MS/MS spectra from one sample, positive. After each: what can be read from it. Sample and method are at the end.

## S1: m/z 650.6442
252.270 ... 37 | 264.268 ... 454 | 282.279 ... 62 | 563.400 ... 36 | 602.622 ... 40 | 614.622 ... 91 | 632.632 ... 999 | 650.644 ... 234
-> Head-group and chain ions give ceramide: Cer 18:1;O2/24:0, C42H83NO3, [M+H]+. Observed at 9.0 min.
Fragment ions: 264.268 C18H34N+; 282.279 C18H36NO+; 614.622 C42H80NO+ (loss of 2 H2O); 632.632 C42H82NO2+ (loss of H2O); 650.644 precursor

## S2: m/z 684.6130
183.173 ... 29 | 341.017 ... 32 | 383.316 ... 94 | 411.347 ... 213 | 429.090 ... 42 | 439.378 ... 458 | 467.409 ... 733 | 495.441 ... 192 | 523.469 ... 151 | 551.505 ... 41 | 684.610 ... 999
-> Level 3: TG 38:0 | C41H78O6 | [M+NH4]+. Observed at 9.2 min.
Fragment ions: 383.316 C23H43O4+; 411.347 C25H47O4+; 439.378 C27H51O4+; 467.409 C29H55O4+; 495.441 C31H59O4+ (loss of C10H23NO2); 551.505 C35H67O4+ (loss of C6H15NO2); 684.610 precursor

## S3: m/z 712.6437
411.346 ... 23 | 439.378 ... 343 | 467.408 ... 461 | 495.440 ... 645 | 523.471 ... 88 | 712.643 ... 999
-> Lipid: TG 40:0 (C43H82O6, [M+NH4]+). Observed at 9.5 min.
Fragment ions: 439.378 C27H51O4+; 467.408 C29H55O4+; 495.440 C31H59O4+; 523.471 C33H63O4+ (loss of C10H23NO2); 712.643 precursor

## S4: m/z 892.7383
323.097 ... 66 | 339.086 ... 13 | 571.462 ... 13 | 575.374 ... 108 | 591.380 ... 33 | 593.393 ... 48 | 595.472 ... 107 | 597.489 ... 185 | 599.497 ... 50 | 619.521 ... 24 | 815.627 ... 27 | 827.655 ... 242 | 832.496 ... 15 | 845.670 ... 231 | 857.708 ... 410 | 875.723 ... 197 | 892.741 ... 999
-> triacylglycerol; TG 54:8; C57H94O6; [M+NH4]+. Observed at 9.7 min.
Fragment ions: 595.472 C39H63O4+; 597.489 C39H65O4+; 892.741 precursor

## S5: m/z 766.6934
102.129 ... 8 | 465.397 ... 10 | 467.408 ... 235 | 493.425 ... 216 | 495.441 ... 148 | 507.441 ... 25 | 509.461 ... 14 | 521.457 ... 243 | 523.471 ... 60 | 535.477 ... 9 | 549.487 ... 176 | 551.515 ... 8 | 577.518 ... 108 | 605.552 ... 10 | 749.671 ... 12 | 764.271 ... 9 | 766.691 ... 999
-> Level 3: TG 44:1 | C47H88O6 | [M+NH4]+. Sum composition; the individual chains are not resolved. Observed at 9.9 min.
Fragment ions: 467.408 C29H55O4+; 493.425 C31H57O4+; 495.441 C31H59O4+; 507.441 C32H59O4+; 521.457 C33H61O4+; 523.471 C33H63O4+; 549.487 C35H65O4+; 577.518 C37H69O4+ (loss of C10H23NO2); 605.552 C39H73O4+ (loss of C8H19NO2); 766.691 precursor

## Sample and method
Run type: pooled QC
Data set: Metabolomics Workbench ST000663 - GNPS - Metabolic Syndrome Plasma Lipidomics
Keywords: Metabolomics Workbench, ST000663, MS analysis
